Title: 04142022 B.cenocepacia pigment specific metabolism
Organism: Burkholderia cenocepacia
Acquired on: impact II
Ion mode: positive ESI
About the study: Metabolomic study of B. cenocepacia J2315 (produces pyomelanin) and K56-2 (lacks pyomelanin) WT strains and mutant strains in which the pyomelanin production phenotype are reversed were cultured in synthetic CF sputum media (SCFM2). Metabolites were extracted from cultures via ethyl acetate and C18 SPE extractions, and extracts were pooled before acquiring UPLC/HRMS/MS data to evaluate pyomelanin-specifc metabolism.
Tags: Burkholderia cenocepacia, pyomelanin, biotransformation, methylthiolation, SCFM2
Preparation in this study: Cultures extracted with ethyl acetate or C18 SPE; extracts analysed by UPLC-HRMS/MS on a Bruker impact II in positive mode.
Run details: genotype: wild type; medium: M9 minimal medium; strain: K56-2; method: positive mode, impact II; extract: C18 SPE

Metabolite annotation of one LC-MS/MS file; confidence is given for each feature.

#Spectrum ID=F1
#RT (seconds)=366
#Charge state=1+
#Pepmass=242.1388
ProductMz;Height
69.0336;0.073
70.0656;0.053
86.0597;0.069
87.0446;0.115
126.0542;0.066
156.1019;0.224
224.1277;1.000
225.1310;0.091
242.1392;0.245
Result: The ion is C12H20NO4+.
Peaks: 69.0336 C4H5O+ (loss of C8H15NO3); 70.0656 C4H8N+ (loss of C8H12O4); 86.0597 C4H8NO+ (loss of C8H12O3); 87.0446 C4H7O2+ (loss of C8H13NO2); 126.0542 C6H8NO2+ (loss of C6H12O2); 156.1019 C8H14NO2+ (loss of C4H6O2); 224.1277 C12H18NO3+ (loss of H2O); 242.1392 precursor

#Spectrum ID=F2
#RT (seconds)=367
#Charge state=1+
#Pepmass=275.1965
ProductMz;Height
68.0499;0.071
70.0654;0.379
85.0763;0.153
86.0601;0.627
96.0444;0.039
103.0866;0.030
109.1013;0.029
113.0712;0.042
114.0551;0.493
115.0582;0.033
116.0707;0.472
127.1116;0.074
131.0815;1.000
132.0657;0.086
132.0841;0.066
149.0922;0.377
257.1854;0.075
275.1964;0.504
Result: C13H27N2O4+; most likely C13H26N2O4 as [M+H]+. No structure assigned. Likely class: Carboxylic acids and derivatives.
Peaks: 68.0499 C4H6N+; 70.0654 C4H8N+; 85.0763 C4H9N2+ (loss of C9H18O4); 86.0601 C4H8NO+ (loss of C9H19NO3); 113.0712 C5H9N2O+ (loss of C8H18O3); 114.0551 C5H8NO2+ (loss of C8H19NO2); 116.0707 C5H10NO2+ (loss of C8H17NO2); 127.1116 C8H15O+ (loss of C5H12N2O3); 132.0657 C5H10NO3+ (loss of C8H17NO); 149.0922 C5H13N2O3+ (loss of C8H14O); 257.1854 C13H25N2O3+ (loss of H2O); 275.1964 precursor
Possible structures for C13H26N2O4 [M+H]+ (probability): CCCCCCCC(=O)N(O)CCCC(N)C(=O)O (in silico): 13%; something else: 87%

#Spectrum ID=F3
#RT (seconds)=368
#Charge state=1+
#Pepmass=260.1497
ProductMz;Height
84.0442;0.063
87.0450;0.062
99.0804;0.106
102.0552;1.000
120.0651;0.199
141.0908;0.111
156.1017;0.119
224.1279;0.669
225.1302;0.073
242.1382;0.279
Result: C12H22NO5+; most likely C12H21NO5 as [M+H]+. No structure assigned.
Peaks: 84.0442 C4H6NO+ (loss of C8H16O4); 87.0450 C4H7O2+ (loss of C8H15NO3); 99.0804 C6H11O+ (loss of C6H11NO4); 102.0552 C4H8NO2+ (loss of C8H14O3); 120.0651 C4H10NO3+ (loss of C8H12O2); 141.0908 C8H13O2+ (loss of C4H9NO3); 156.1017 C8H14NO2+ (loss of C4H8O3); 224.1279 C12H18NO3+ (loss of 2 H2O); 242.1382 C12H20NO4+ (loss of H2O)

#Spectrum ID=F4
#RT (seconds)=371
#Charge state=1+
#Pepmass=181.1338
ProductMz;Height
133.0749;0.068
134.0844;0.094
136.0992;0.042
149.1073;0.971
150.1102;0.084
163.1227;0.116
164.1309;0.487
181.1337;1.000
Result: C10H17N2O+; most likely C10H16N2O as [M+H]+. No structure assigned.
Peaks: 149.1073 C9H13N2+ (loss of CH4O); 163.1227 C10H15N2+ (loss of H2O); 164.1309 C10H16N2+•; 181.1337 precursor
Possible structures for C10H16N2O [M+H]+ (probability): 1-oxido-2,5-di(propan-2-yl)pyrazin-1-ium, CC(C)c1c[n+]([O-])c(C(C)C)cn1: 28%; something else: 72%

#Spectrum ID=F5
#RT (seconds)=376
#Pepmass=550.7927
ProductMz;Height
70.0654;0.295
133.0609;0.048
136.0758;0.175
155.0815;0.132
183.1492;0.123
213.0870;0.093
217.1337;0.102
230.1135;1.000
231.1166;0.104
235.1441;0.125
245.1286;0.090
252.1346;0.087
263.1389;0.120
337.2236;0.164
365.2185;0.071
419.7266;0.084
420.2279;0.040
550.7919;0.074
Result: Unassigned.

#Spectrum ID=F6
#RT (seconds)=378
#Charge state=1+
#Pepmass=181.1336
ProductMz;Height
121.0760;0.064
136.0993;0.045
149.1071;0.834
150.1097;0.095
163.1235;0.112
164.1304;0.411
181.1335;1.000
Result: C10H17N2O+; most likely C10H16N2O as [M+H]+. No structure assigned.
Peaks: 121.0760 C7H9N2+ (loss of C3H8O); 149.1071 C9H13N2+ (loss of CH4O); 163.1235 C10H15N2+ (loss of H2O); 164.1304 C10H16N2+•; 181.1335 precursor
Possible structures for C10H16N2O [M+H]+ (probability): 1-oxido-2,5-di(propan-2-yl)pyrazin-1-ium, CC(C)c1c[n+]([O-])c(C(C)C)cn1: 28%; something else: 72%

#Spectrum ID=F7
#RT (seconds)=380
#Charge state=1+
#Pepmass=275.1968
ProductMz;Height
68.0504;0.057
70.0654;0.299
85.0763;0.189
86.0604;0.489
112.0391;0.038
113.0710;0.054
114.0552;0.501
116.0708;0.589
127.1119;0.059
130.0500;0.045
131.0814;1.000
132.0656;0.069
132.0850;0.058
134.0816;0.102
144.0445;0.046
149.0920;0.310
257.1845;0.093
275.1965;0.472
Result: C13H27N2O4+; most likely C13H26N2O4 as [M+H]+. No structure assigned. Likely class: Carboxylic acids and derivatives.
Peaks: 68.0504 C4H6N+; 70.0654 C4H8N+; 85.0763 C4H9N2+ (loss of C9H18O4); 86.0604 C4H8NO+ (loss of C9H19NO3); 113.0710 C5H9N2O+ (loss of C8H18O3); 114.0552 C5H8NO2+ (loss of C8H19NO2); 116.0708 C5H10NO2+ (loss of C8H17NO2); 127.1119 C8H15O+ (loss of C5H12N2O3); 130.0500 C5H8NO3+ (loss of C8H19NO); 132.0656 C5H10NO3+ (loss of C8H17NO); 134.0816 C5H12NO3+ (loss of C8H15NO); 149.0920 C5H13N2O3+ (loss of C8H14O); 257.1845 C13H25N2O3+ (loss of H2O); 275.1965 precursor
Possible structures for C13H26N2O4 [M+H]+ (probability): CCCCCCCC(=O)N(O)CCCC(N)C(=O)O (in silico): 13%; something else: 87%

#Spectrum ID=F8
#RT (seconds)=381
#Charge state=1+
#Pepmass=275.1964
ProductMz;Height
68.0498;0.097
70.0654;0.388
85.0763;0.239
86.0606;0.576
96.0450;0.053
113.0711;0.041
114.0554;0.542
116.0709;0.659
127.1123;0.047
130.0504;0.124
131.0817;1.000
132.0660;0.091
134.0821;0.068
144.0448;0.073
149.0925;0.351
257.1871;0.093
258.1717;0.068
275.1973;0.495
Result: C13H27N2O4+; most likely C13H26N2O4 as [M+H]+. No structure assigned. Likely class: Carboxylic acids and derivatives.
Peaks: 68.0498 C4H6N+; 70.0654 C4H8N+; 85.0763 C4H9N2+ (loss of C9H18O4); 86.0606 C4H8NO+ (loss of C9H19NO3); 96.0450 C5H6NO+ (loss of C8H21NO3); 113.0711 C5H9N2O+ (loss of C8H18O3); 114.0554 C5H8NO2+ (loss of C8H19NO2); 116.0709 C5H10NO2+ (loss of C8H17NO2); 127.1123 C8H15O+ (loss of C5H12N2O3); 130.0504 C5H8NO3+ (loss of C8H19NO); 132.0660 C5H10NO3+ (loss of C8H17NO); 134.0821 C5H12NO3+ (loss of C8H15NO); 149.0925 C5H13N2O3+ (loss of C8H14O); 257.1871 C13H25N2O3+ (loss of H2O); 258.1717 C13H24NO4+ (loss of NH3); 275.1973 precursor
Possible structures for C13H26N2O4 [M+H]+ (probability): CCCCCCCC(=O)N(O)CCCC(N)C(=O)O (in silico): 13%; something else: 87%

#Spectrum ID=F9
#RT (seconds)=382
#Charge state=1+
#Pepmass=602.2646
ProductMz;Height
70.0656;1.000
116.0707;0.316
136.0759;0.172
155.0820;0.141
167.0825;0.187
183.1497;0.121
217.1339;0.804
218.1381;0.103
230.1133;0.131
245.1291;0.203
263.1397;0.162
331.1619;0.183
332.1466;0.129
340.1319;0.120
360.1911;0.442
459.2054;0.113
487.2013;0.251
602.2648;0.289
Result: C29H40N5O7S+; most likely C29H39N5O7S as [M+H]+. No structure assigned. Likely class: Polypeptides.
Peaks: 70.0656 C4H8N+; 116.0707 C5H10NO2+; 136.0759 C8H10NO+; 155.0820 C7H11N2O2+; 167.0825 C8H11N2O2+; 183.1497 C10H19N2O+; 217.1339 C13H17N2O+; 230.1133 C9H16N3O4+; 245.1291 C14H17N2O2+; 263.1397 C14H19N2O3+; 331.1619 C13H23N4O6+; 340.1319 C15H22N3O4S+; 487.2013 C24H31N4O5S+ (loss of C5H9NO2); 602.2648 precursor
Possible structures for C29H39N5O7S [M+H]+ (probability): CSCCC(NC(=O)C1CCC(=O)N1)C(=O)N1CCCC1C(=O)NC(Cc1ccccc1)C(=O)N1CCCC1C(=O)O (in silico): 17%; something else: 83%

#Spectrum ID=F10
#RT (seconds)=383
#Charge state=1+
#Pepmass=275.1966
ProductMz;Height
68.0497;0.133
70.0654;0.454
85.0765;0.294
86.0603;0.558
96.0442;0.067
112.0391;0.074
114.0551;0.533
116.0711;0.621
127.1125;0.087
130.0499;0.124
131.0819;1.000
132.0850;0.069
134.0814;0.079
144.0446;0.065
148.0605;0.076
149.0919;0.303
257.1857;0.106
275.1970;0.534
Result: C13H27N2O4+; most likely C13H26N2O4 as [M+H]+. No structure assigned. Likely class: Carboxylic acids and derivatives.
Peaks: 68.0497 C4H6N+; 70.0654 C4H8N+; 85.0765 C4H9N2+ (loss of C9H18O4); 86.0603 C4H8NO+ (loss of C9H19NO3); 96.0442 C5H6NO+ (loss of C8H21NO3); 112.0391 C5H6NO2+ (loss of C8H21NO2); 114.0551 C5H8NO2+ (loss of C8H19NO2); 116.0711 C5H10NO2+ (loss of C8H17NO2); 127.1125 C8H15O+ (loss of C5H12N2O3); 130.0499 C5H8NO3+ (loss of C8H19NO); 134.0814 C5H12NO3+ (loss of C8H15NO); 148.0605 C5H10NO4+ (loss of C8H17N); 149.0919 C5H13N2O3+ (loss of C8H14O); 257.1857 C13H25N2O3+ (loss of H2O); 275.1970 precursor
Possible structures for C13H26N2O4 [M+H]+ (probability): CCCCCCCC(=O)N(O)CCCC(N)C(=O)O (in silico): 13%; something else: 87%

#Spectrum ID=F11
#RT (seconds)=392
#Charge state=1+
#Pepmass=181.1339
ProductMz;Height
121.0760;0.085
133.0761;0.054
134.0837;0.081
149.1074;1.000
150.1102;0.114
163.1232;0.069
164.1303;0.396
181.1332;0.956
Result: C10H17N2O+; most likely C10H16N2O as [M+H]+. No structure assigned.
Peaks: 121.0760 C7H9N2+ (loss of C3H8O); 133.0761 C8H9N2+ (loss of C2H8O); 149.1074 C9H13N2+ (loss of CH4O); 163.1232 C10H15N2+ (loss of H2O); 164.1303 C10H16N2+•; 181.1332 precursor
Possible structures for C10H16N2O [M+H]+ (probability): 1-oxido-2,5-di(propan-2-yl)pyrazin-1-ium, CC(C)c1c[n+]([O-])c(C(C)C)cn1: 28%; something else: 72%

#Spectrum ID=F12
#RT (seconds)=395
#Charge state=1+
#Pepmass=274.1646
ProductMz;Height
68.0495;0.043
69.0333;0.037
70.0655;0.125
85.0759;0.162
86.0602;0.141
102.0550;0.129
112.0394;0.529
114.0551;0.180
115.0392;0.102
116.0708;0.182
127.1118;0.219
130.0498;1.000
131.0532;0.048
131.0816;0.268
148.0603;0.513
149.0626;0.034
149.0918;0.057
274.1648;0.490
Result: C13H24NO5+; most likely C13H23NO5 as [M+H]+. No structure assigned.
Peaks: 68.0495 C4H6N+; 70.0655 C4H8N+; 86.0602 C4H8NO+ (loss of C9H16O4); 102.0550 C4H8NO2+ (loss of C9H16O3); 112.0394 C5H6NO2+ (loss of C8H18O3); 114.0551 C5H8NO2+ (loss of C8H16O3); 115.0392 C5H7O3+ (loss of C8H17NO2); 116.0708 C5H10NO2+ (loss of C8H14O3); 127.1118 C8H15O+ (loss of C5H9NO4); 130.0498 C5H8NO3+ (loss of C8H16O2); 148.0603 C5H10NO4+ (loss of C8H14O); 274.1648 precursor

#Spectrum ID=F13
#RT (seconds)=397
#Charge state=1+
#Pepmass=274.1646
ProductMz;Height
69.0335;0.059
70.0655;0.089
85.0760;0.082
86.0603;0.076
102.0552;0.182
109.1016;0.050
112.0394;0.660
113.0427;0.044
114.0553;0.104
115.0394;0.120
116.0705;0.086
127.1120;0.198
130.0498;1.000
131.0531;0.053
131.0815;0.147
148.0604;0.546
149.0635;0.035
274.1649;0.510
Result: C13H24NO5+; most likely C13H23NO5 as [M+H]+. No structure assigned.
Peaks: 69.0335 C4H5O+; 70.0655 C4H8N+; 86.0603 C4H8NO+ (loss of C9H16O4); 102.0552 C4H8NO2+ (loss of C9H16O3); 109.1016 C8H13+ (loss of C5H11NO5); 112.0394 C5H6NO2+ (loss of C8H18O3); 114.0553 C5H8NO2+ (loss of C8H16O3); 115.0394 C5H7O3+ (loss of C8H17NO2); 116.0705 C5H10NO2+ (loss of C8H14O3); 127.1120 C8H15O+ (loss of C5H9NO4); 130.0498 C5H8NO3+ (loss of C8H16O2); 148.0604 C5H10NO4+ (loss of C8H14O); 274.1649 precursor

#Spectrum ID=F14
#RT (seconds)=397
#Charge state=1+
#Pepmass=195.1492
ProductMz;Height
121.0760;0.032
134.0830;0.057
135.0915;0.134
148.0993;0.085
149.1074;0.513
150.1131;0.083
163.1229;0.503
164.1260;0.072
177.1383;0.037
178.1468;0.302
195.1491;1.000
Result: The ion is C11H19N2O+. Likely class: Diazines.
Peaks: 121.0760 C7H9N2+ (loss of C4H10O); 134.0830 C8H10N2+•; 135.0915 C8H11N2+ (loss of C3H8O); 148.0993 C9H12N2+•; 149.1074 C9H13N2+ (loss of C2H6O); 163.1229 C10H15N2+ (loss of CH4O); 177.1383 C11H17N2+ (loss of H2O); 178.1468 C11H18N2+•; 195.1491 precursor

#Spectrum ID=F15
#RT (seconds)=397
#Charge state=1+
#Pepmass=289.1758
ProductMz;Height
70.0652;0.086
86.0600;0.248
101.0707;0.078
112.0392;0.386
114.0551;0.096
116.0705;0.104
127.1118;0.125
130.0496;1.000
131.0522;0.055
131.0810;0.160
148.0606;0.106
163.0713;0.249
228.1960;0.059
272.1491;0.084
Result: The ion is C13H25N2O5+.
Peaks: 70.0652 C4H8N+; 86.0600 C4H8NO+; 101.0707 C4H9N2O+ (loss of C9H16O4); 112.0392 C5H6NO2+ (loss of C8H19NO3); 114.0551 C5H8NO2+ (loss of C8H17NO3); 116.0705 C5H10NO2+ (loss of C8H15NO3); 127.1118 C8H15O+ (loss of C5H10N2O4); 130.0496 C5H8NO3+ (loss of C8H17NO2); 148.0606 C5H10NO4+ (loss of C8H15NO); 163.0713 C5H11N2O4+ (loss of C8H14O); 272.1491 C13H22NO5+ (loss of NH3)

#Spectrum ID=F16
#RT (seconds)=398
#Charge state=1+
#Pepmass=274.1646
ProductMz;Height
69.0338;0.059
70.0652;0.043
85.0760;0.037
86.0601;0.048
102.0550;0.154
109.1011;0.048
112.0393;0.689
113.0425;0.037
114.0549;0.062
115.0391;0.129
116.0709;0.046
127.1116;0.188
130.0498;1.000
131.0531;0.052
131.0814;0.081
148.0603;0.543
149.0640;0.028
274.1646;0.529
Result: C13H24NO5+; most likely C13H23NO5 as [M+H]+. No structure assigned.
Peaks: 69.0338 C4H5O+; 70.0652 C4H8N+; 86.0601 C4H8NO+ (loss of C9H16O4); 102.0550 C4H8NO2+ (loss of C9H16O3); 109.1011 C8H13+ (loss of C5H11NO5); 112.0393 C5H6NO2+ (loss of C8H18O3); 114.0549 C5H8NO2+ (loss of C8H16O3); 115.0391 C5H7O3+ (loss of C8H17NO2); 116.0709 C5H10NO2+ (loss of C8H14O3); 127.1116 C8H15O+ (loss of C5H9NO4); 130.0498 C5H8NO3+ (loss of C8H16O2); 148.0603 C5H10NO4+ (loss of C8H14O); 274.1646 precursor

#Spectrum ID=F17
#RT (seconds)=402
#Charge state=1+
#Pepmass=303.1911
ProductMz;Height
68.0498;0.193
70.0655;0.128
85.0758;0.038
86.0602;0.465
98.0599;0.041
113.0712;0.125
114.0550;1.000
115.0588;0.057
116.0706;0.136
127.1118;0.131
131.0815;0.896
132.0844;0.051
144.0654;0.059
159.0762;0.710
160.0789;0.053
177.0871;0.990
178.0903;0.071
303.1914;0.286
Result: The ion is C14H27N2O5+. Likely class: Carboxylic acids and derivatives.
Peaks: 68.0498 C4H6N+; 70.0655 C4H8N+; 86.0602 C4H8NO+; 98.0599 C5H8NO+; 113.0712 C5H9N2O+ (loss of C9H18O4); 114.0550 C5H8NO2+ (loss of C9H19NO3); 116.0706 C5H10NO2+ (loss of C9H17NO3); 127.1118 C8H15O+ (loss of C6H12N2O4); 144.0654 C6H10NO3+ (loss of C8H17NO2); 159.0762 C6H11N2O3+ (loss of C8H16O2); 177.0871 C6H13N2O4+ (loss of C8H14O); 303.1914 precursor

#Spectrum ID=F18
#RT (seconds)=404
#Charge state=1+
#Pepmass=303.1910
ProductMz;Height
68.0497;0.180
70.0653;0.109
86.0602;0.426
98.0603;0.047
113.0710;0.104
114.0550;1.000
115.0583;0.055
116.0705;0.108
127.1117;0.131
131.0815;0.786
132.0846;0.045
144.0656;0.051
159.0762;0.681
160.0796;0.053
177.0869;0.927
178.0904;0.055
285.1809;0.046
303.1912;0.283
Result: The ion is C14H27N2O5+. Likely class: Carboxylic acids and derivatives.
Peaks: 68.0497 C4H6N+; 70.0653 C4H8N+; 86.0602 C4H8NO+; 98.0603 C5H8NO+; 113.0710 C5H9N2O+ (loss of C9H18O4); 114.0550 C5H8NO2+ (loss of C9H19NO3); 116.0705 C5H10NO2+ (loss of C9H17NO3); 127.1117 C8H15O+ (loss of C6H12N2O4); 144.0656 C6H10NO3+ (loss of C8H17NO2); 159.0762 C6H11N2O3+ (loss of C8H16O2); 177.0869 C6H13N2O4+ (loss of C8H14O); 285.1809 C14H25N2O4+ (loss of H2O); 303.1912 precursor

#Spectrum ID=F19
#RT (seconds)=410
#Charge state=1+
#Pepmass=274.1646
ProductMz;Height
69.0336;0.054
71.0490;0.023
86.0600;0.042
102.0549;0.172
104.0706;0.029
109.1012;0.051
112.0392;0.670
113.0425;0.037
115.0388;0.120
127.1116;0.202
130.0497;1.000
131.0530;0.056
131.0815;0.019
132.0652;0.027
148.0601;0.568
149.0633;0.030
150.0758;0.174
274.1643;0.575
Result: C13H24NO5+; most likely C13H23NO5 as [M+H]+. No structure assigned.
Peaks: 69.0336 C4H5O+; 86.0600 C4H8NO+ (loss of C9H16O4); 102.0549 C4H8NO2+ (loss of C9H16O3); 109.1012 C8H13+ (loss of C5H11NO5); 112.0392 C5H6NO2+ (loss of C8H18O3); 115.0388 C5H7O3+ (loss of C8H17NO2); 127.1116 C8H15O+ (loss of C5H9NO4); 130.0497 C5H8NO3+ (loss of C8H16O2); 148.0601 C5H10NO4+ (loss of C8H14O); 150.0758 C5H12NO4+ (loss of C8H12O); 274.1643 precursor
Possible structures for C13H23NO5 [M+H]+ (probability): Glu-C8:0, CCCCCCCC(=O)NC(CCC(=O)O)C(=O)O: 34%; something else: 66%

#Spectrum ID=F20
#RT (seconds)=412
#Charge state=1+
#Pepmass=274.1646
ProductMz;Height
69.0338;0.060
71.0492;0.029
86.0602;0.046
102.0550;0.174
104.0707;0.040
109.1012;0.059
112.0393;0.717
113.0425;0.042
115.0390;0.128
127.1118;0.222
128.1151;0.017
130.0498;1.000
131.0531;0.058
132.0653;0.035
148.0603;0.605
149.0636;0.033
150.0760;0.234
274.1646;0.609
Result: C13H24NO5+; most likely C13H23NO5 as [M+H]+. No structure assigned.
Peaks: 69.0338 C4H5O+; 86.0602 C4H8NO+ (loss of C9H16O4); 102.0550 C4H8NO2+ (loss of C9H16O3); 109.1012 C8H13+ (loss of C5H11NO5); 112.0393 C5H6NO2+ (loss of C8H18O3); 115.0390 C5H7O3+ (loss of C8H17NO2); 127.1118 C8H15O+ (loss of C5H9NO4); 130.0498 C5H8NO3+ (loss of C8H16O2); 148.0603 C5H10NO4+ (loss of C8H14O); 150.0760 C5H12NO4+ (loss of C8H12O); 274.1646 precursor
Possible structures for C13H23NO5 [M+H]+ (probability): Glu-C8:0, CCCCCCCC(=O)NC(CCC(=O)O)C(=O)O: 34%; something else: 66%

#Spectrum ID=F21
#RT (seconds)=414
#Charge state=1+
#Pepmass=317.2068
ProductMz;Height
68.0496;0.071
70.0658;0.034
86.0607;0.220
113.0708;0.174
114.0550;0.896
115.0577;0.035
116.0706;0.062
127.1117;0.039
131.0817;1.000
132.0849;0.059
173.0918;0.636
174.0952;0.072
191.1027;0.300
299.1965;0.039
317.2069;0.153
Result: C15H29N2O5+; most likely C15H28N2O5 as [M+H]+. No structure assigned. Likely class: Carboxylic acids and derivatives.
Peaks: 68.0496 C4H6N+; 86.0607 C4H8NO+; 113.0708 C5H9N2O+; 114.0550 C5H8NO2+; 116.0706 C5H10NO2+; 173.0918 C7H13N2O3+ (loss of C8H16O2); 191.1027 C7H15N2O4+ (loss of C8H14O); 317.2069 precursor
Possible structures for C15H28N2O5 [M+H]+ (probability): CCCCCCCC(=O)N(O)CCCC(NC(C)=O)C(=O)O (in silico): 12%; something else: 88%

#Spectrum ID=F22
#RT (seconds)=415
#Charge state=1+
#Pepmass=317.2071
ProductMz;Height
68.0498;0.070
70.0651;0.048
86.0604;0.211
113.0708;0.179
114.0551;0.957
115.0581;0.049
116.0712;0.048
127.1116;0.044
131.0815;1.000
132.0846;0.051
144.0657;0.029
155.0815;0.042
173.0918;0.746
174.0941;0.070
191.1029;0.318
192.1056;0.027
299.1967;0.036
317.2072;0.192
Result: Tentative composition C15H29N2O5+. Likely class: Carboxylic acids and derivatives.
Peaks: 68.0498 C4H6N+; 70.0651 C4H8N+; 86.0604 C4H8NO+; 113.0708 C5H9N2O+; 114.0551 C5H8NO2+; 116.0712 C5H10NO2+; 127.1116 C8H15O+ (loss of C7H14N2O4); 155.0815 C7H11N2O2+ (loss of C8H18O3); 173.0918 C7H13N2O3+ (loss of C8H16O2); 191.1029 C7H15N2O4+ (loss of C8H14O); 317.2072 precursor

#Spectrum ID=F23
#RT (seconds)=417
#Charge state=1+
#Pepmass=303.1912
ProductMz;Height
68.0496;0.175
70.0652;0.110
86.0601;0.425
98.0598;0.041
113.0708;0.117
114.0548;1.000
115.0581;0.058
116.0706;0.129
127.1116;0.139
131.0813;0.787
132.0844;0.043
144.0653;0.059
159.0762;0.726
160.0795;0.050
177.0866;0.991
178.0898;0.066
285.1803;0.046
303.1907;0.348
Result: The ion is C14H27N2O5+. Likely class: Carboxylic acids and derivatives.
Peaks: 68.0496 C4H6N+; 70.0652 C4H8N+; 86.0601 C4H8NO+; 98.0598 C5H8NO+; 113.0708 C5H9N2O+ (loss of C9H18O4); 114.0548 C5H8NO2+ (loss of C9H19NO3); 116.0706 C5H10NO2+ (loss of C9H17NO3); 127.1116 C8H15O+ (loss of C6H12N2O4); 144.0653 C6H10NO3+ (loss of C8H17NO2); 159.0762 C6H11N2O3+ (loss of C8H16O2); 177.0866 C6H13N2O4+ (loss of C8H14O); 285.1803 C14H25N2O4+ (loss of H2O); 303.1907 precursor

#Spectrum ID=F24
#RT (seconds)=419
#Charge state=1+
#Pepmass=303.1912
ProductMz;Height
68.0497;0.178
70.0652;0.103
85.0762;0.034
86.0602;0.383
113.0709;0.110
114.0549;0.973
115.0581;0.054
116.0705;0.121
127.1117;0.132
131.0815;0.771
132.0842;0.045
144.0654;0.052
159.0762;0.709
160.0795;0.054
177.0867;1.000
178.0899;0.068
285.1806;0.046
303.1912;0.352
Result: The ion is C14H27N2O5+. Likely class: Carboxylic acids and derivatives.
Peaks: 68.0497 C4H6N+; 70.0652 C4H8N+; 86.0602 C4H8NO+; 113.0709 C5H9N2O+ (loss of C9H18O4); 114.0549 C5H8NO2+ (loss of C9H19NO3); 116.0705 C5H10NO2+ (loss of C9H17NO3); 127.1117 C8H15O+ (loss of C6H12N2O4); 144.0654 C6H10NO3+ (loss of C8H17NO2); 159.0762 C6H11N2O3+ (loss of C8H16O2); 177.0867 C6H13N2O4+ (loss of C8H14O); 285.1806 C14H25N2O4+ (loss of H2O); 303.1912 precursor

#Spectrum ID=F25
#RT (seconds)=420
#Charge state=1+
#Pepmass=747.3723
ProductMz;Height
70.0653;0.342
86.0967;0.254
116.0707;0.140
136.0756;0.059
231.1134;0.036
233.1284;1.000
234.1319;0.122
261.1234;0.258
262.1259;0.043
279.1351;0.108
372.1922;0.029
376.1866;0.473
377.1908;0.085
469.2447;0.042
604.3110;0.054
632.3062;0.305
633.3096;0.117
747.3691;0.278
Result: C39H51N6O9+; most likely C39H50N6O9 as [M+H]+. No structure assigned. Likely class: Polypeptides.
Peaks: 70.0653 C4H8N+; 86.0967 C5H12N+; 116.0707 C5H10NO2+; 136.0756 C8H10NO+; 233.1284 C13H17N2O2+; 261.1234 C14H17N2O3+; 376.1866 C19H26N3O5+; 604.3110 C33H42N5O6+ (loss of C6H9NO3); 632.3062 C34H42N5O7+ (loss of C5H9NO2); 747.3691 precursor
Possible structures for C39H50N6O9 [M+H]+ (probability): CC(C)CC(NC(=O)C(Cc1ccccc1)NC(=O)C1CCC(=O)N1)C(=O)N1CCCC1C(=O)NC(Cc1ccc(O)cc1)C(=O)N1CCCC1C(=O)O (in silico): 16%; something else: 84%

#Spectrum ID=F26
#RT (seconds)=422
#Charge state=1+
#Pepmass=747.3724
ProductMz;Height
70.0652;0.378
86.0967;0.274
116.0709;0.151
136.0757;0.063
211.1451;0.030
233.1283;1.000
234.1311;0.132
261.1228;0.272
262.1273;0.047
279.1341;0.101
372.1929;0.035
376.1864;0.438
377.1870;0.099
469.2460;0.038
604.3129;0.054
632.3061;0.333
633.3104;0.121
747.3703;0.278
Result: C39H51N6O9+; most likely C39H50N6O9 as [M+H]+. No structure assigned. Likely class: Polypeptides.
Peaks: 70.0652 C4H8N+; 86.0967 C5H12N+; 116.0709 C5H10NO2+; 136.0757 C8H10NO+; 233.1283 C13H17N2O2+; 261.1228 C14H17N2O3+; 376.1864 C19H26N3O5+; 604.3129 C33H42N5O6+ (loss of C6H9NO3); 632.3061 C34H42N5O7+ (loss of C5H9NO2); 747.3703 precursor
Possible structures for C39H50N6O9 [M+H]+ (probability): CC(C)CC(NC(=O)C(Cc1ccccc1)NC(=O)C1CCC(=O)N1)C(=O)N1CCCC1C(=O)NC(Cc1ccc(O)cc1)C(=O)N1CCCC1C(=O)O (in silico): 16%; something else: 84%

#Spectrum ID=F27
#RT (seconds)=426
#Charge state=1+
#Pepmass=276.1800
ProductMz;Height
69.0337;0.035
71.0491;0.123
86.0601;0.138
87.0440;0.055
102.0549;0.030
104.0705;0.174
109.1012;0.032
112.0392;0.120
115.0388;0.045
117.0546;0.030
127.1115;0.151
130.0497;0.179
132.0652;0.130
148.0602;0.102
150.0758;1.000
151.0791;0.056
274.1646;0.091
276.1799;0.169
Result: Tentative composition C13H26NO5+.
Peaks: 71.0491 C4H7O+; 86.0601 C4H8NO+ (loss of C9H18O4); 87.0440 C4H7O2+ (loss of C9H19NO3); 104.0705 C4H10NO2+ (loss of C9H16O3); 112.0392 C5H6NO2+ (loss of C8H20O3); 115.0388 C5H7O3+ (loss of C8H19NO2); 127.1115 C8H15O+ (loss of C5H11NO4); 130.0497 C5H8NO3+ (loss of C8H18O2); 132.0652 C5H10NO3+ (loss of C8H16O2); 148.0602 C5H10NO4+ (loss of C8H16O); 150.0758 C5H12NO4+ (loss of C8H14O); 276.1799 precursor

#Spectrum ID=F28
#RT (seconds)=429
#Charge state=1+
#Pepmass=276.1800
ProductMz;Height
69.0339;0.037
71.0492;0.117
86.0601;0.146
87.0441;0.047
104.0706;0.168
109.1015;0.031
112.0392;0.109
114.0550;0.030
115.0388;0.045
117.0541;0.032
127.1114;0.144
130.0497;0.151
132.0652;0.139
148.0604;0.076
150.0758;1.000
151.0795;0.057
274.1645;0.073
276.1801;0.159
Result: Tentative composition C13H26NO5+.
Peaks: 71.0492 C4H7O+; 86.0601 C4H8NO+ (loss of C9H18O4); 87.0441 C4H7O2+ (loss of C9H19NO3); 104.0706 C4H10NO2+ (loss of C9H16O3); 112.0392 C5H6NO2+ (loss of C8H20O3); 115.0388 C5H7O3+ (loss of C8H19NO2); 127.1114 C8H15O+ (loss of C5H11NO4); 130.0497 C5H8NO3+ (loss of C8H18O2); 132.0652 C5H10NO3+ (loss of C8H16O2); 148.0604 C5H10NO4+ (loss of C8H16O); 150.0758 C5H12NO4+ (loss of C8H14O); 276.1801 precursor

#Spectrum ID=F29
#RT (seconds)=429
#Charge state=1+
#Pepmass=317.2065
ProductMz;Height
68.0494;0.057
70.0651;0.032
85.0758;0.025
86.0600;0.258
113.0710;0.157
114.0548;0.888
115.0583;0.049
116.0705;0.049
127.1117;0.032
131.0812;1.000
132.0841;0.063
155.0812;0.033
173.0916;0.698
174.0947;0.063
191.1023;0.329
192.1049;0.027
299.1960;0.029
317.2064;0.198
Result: Tentative composition C15H29N2O5+. Likely class: Carboxylic acids and derivatives.
Peaks: 68.0494 C4H6N+; 86.0600 C4H8NO+; 113.0710 C5H9N2O+; 114.0548 C5H8NO2+; 116.0705 C5H10NO2+; 173.0916 C7H13N2O3+ (loss of C8H16O2); 191.1023 C7H15N2O4+ (loss of C8H14O); 317.2064 precursor
